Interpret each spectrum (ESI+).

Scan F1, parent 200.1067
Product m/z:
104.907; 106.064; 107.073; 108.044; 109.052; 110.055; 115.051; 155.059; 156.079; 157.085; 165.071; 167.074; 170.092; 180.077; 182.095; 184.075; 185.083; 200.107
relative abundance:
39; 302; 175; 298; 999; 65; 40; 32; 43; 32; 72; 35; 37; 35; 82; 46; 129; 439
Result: Likely formula C13H13NO ([M+H]+, ion C13H14NO+). Class: Benzene and substituted derivatives. It comes off at 6.9 min.
Fragment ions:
- 200.107 = C13H14NO+ (precursor)
- 185.083 = C12H11NO+•
- 184.075 = C12H10NO+
- 182.095 = C13H12N+
- 109.052 = C6H7NO+•
- 108.044 = C6H6NO+
- 107.073 = C7H9N+•
- 106.064 = C7H8N+

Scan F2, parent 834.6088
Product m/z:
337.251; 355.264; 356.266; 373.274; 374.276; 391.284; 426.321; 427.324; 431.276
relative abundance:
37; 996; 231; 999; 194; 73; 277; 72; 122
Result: Composition C48H84NO10+; not identified further. It comes off at 7.1 min.
Fragment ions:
- 431.276 = C26H39O5+
- 426.321 = C24H44NO5+
- 391.284 = C24H39O4+
- 373.274 = C24H37O3+
- 355.264 = C24H35O2+

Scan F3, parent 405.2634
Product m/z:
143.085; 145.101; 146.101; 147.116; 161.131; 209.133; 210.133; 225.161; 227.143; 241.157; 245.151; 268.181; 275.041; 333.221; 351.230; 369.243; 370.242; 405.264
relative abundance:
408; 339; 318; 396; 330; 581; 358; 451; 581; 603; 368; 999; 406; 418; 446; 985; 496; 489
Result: Composition C24H37O5+; not identified further. Class: Steroids and steroid derivatives. It comes off at 6.3 min.
Fragment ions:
- 405.264 = C24H37O5+ (precursor)
- 369.243 = C24H33O3+
- 351.230 = C24H31O2+
- 333.221 = C24H29O+
- 268.181 = C19H24O+•
- 241.157 = C17H21O+
- 227.143 = C16H19O+
- 209.133 = C16H17+
- 161.131 = C12H17+
- 147.116 = C11H15+
- 145.101 = C11H13+
- 143.085 = C11H11+
Possible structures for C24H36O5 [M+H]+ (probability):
- 3alpha,12alpha-Dihydroxy-6-oxo-5beta-chol-7-en-24-oic Acid, CC(CCC(=O)O)C1CCC2C3=CC(=O)C4CC(O)CCC4(C)C3CC(O)C21C (0.08)
- 6beta,12alpha-Dihydroxy-3-oxochol-4-en-24-oic Acid, CC(CCC(=O)O)C1CCC2C3CC(O)C4=CC(=O)CCC4(C)C3CC(O)C12C (0.05)
- 7beta-hydroxy-3,12-dioxo-5beta-cholan-24-oate, CC(CCC(=O)O)C1CCC2C3C(O)CC4CC(=O)CCC4(C)C3CC(=O)C12C (0.03)
- something else (0.84)

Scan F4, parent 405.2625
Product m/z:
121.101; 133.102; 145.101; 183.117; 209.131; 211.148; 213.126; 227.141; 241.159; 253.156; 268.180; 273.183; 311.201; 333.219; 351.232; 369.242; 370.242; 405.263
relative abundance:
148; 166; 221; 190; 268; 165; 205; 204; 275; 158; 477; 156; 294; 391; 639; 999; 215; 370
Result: Likely formula C24H36O5 ([M+H]+, ion C24H37O5+). Class: Steroids and steroid derivatives. It comes off at 6.3 min.
Fragment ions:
- 405.263 = C24H37O5+ (precursor)
- 369.242 = C24H33O3+
- 351.232 = C24H31O2+
- 333.219 = C24H29O+
- 311.201 = C21H27O2+
- 273.183 = C18H25O2+
- 268.180 = C19H24O+•
- 241.159 = C17H21O+
- 213.126 = C15H17O+
- 211.148 = C16H19+
- 209.131 = C16H17+
- 183.117 = C14H15+
- 145.101 = C11H13+
- 121.101 = C9H13+
Possible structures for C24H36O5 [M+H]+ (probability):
- 3alpha,12alpha-Dihydroxy-6-oxo-5beta-chol-7-en-24-oic Acid, CC(CCC(=O)O)C1CCC2C3=CC(=O)C4CC(O)CCC4(C)C3CC(O)C21C (0.27)
- 7alpha,12alpha-dihydroxy-3-oxochol-4-en-24-oate, CC(CCC(=O)O)C1CCC2C3C(O)CC4=CC(=O)CCC4(C)C3CC(O)C12C (0.18)
- 3alpha-Hydroxy-1,7-dioxo-5beta-cholan-24-oic Acid, CC(CCC(=O)O)C1CCC2C3C(=O)CC4CC(O)CC(=O)C4(C)C3CCC12C (0.05)
- something else (0.50)

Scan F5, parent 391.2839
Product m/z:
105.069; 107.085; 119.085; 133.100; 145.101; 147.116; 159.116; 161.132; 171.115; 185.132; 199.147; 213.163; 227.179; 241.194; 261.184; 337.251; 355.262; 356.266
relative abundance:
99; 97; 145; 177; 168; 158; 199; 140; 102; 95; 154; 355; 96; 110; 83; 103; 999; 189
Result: Composition C24H39O4+; not identified further. Class: Steroids and steroid derivatives. It comes off at 7.1 min.
Fragment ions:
- 355.262 = C24H35O2+
- 337.251 = C24H33O+
- 261.184 = C17H25O2+
- 241.194 = C18H25+
- 227.179 = C17H23+
- 213.163 = C16H21+
- 199.147 = C15H19+
- 185.132 = C14H17+
- 161.132 = C12H17+
- 159.116 = C12H15+
- 147.116 = C11H15+
- 145.101 = C11H13+
- 133.100 = C10H13+
- 119.085 = C9H11+
- 107.085 = C8H11+
- 105.069 = C8H9+

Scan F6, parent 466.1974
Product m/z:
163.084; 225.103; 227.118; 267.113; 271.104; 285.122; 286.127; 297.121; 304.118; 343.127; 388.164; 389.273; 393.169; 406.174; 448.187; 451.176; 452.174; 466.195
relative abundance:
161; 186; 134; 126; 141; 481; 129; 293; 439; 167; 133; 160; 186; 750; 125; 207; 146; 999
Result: Likely formula C25H27N3O6 ([M+H]+, ion C25H28N3O6+). It comes off at 6.2 min.
Fragment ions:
- 466.195 = C25H28N3O6+ (precursor)
- 448.187 = C25H26N3O5+
- 406.174 = C23H24N3O4+
- 393.169 = C24H25O5+
- 388.164 = C23H22N3O3+
- 343.127 = C18H19N2O5+
- 304.118 = C16H18NO5+
- 297.121 = C17H17N2O3+
- 285.122 = C16H17N2O3+
- 271.104 = C12H17NO6+•
- 267.113 = C16H15N2O2+
- 227.118 = C14H15N2O+
- 225.103 = C14H13N2O+
Possible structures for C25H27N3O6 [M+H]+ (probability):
- Uroerythrin, C=CC1=C(C)C(=O)N=C1C=c1[nH]c(=Cc2[nH]c(O)c(C)c2CCC(=O)O)c(CCC(=O)O)c1C (0.29)
- C=CC1=C(C)C(=Cc2[nH]c(C=C3NC(=O)C(C)=C3CCC(=O)O)c(CCC(=O)O)c2C)NC1=O (0.25)
- something else (0.46)

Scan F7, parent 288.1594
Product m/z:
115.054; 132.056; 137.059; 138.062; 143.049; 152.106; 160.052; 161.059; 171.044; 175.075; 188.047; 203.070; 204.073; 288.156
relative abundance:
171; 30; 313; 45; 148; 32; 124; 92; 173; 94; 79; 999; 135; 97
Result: Composition C17H22NO3+; not identified further. Class: Phenols. It comes off at 6.4 min.
Fragment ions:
- 288.156 = C17H22NO3+ (precursor)
- 203.070 = C12H11O3+
- 175.075 = C11H11O2+
- 171.044 = C11H7O2+
- 161.059 = C10H9O2+
- 160.052 = C10H8O2+•
- 143.049 = C10H7O+
- 137.059 = C8H9O2+
- 115.054 = C9H7+

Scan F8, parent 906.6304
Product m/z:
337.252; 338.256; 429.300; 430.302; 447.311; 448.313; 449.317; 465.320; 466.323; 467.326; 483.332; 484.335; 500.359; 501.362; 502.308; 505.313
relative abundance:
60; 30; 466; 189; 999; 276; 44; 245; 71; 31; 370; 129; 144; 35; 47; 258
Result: No confident match or formula. It comes off at 6.7 min.

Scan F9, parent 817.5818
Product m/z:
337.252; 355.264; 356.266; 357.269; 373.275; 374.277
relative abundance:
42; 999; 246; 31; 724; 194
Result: Composition C48H81O10+; not identified further. Class: Steroids and steroid derivatives. It comes off at 7.1 min.
Fragment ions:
- 373.275 = C24H37O3+
- 355.264 = C24H35O2+
- 337.252 = C24H33O+

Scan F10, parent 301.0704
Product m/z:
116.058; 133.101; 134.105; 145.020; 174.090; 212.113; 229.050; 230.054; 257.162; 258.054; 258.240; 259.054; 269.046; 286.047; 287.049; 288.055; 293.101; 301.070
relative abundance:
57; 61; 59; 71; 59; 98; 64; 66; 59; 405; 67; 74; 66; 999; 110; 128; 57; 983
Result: Composition C16H13O6+; not identified further. Class: Flavonoids. It comes off at 6.1 min.
Fragment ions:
- 301.070 = C16H13O6+ (precursor)
- 286.047 = C15H10O6+•
- 229.050 = C13H9O4+

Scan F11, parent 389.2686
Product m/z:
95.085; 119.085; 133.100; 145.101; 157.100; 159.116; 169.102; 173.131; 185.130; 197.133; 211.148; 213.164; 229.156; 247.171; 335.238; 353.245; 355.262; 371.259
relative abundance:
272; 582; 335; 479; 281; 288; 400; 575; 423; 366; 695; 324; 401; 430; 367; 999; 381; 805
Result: Composition C24H37O4+; not identified further. It comes off at 6.1 min.
Fragment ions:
- 371.259 = C24H35O3+
- 353.245 = C24H33O2+
- 335.238 = C24H31O+
- 213.164 = C16H21+
- 211.148 = C16H19+
- 173.131 = C13H17+
- 169.102 = C13H13+
- 159.116 = C12H15+
- 157.100 = C12H13+
- 145.101 = C11H13+
- 119.085 = C9H11+
- 95.085 = C7H11+

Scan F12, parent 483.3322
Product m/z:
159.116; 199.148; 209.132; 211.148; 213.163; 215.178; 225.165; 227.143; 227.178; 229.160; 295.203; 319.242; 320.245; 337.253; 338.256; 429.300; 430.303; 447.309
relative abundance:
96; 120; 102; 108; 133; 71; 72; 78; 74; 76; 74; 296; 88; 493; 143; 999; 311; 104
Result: Likely formula C27H46O7 ([M+H]+, ion C27H47O7+). It comes off at 6.7 min.
Fragment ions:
- 447.309 = C27H43O5+
- 429.300 = C27H41O4+
- 337.253 = C24H33O+
- 319.242 = C24H31+
- 227.178 = C17H23+
- 227.143 = C16H19O+
- 215.178 = C16H23+
- 213.163 = C16H21+
- 211.148 = C16H19+
- 209.132 = C16H17+
- 199.148 = C15H19+
- 159.116 = C12H15+
Possible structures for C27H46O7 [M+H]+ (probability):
- CC(CCC(=O)OCC(O)CO)C1CCC2C3C(O)CC4CC(O)CCC4(C)C3CC(O)C12C (in silico) (0.15)
- CC(CCC(=O)OC(CO)CO)C1CCC2C3C(O)CC4CC(O)CCC4(C)C3CC(O)C12C (in silico) (0.05)
- something else (0.80)

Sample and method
Organisms in the study include: Homo sapiens, Rattus norvegicus
Acquired on: maXis
Preparation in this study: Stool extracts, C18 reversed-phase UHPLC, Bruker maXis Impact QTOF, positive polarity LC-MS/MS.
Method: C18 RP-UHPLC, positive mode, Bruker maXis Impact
Material: stool
Dataset: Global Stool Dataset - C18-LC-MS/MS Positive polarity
Keywords: Stool
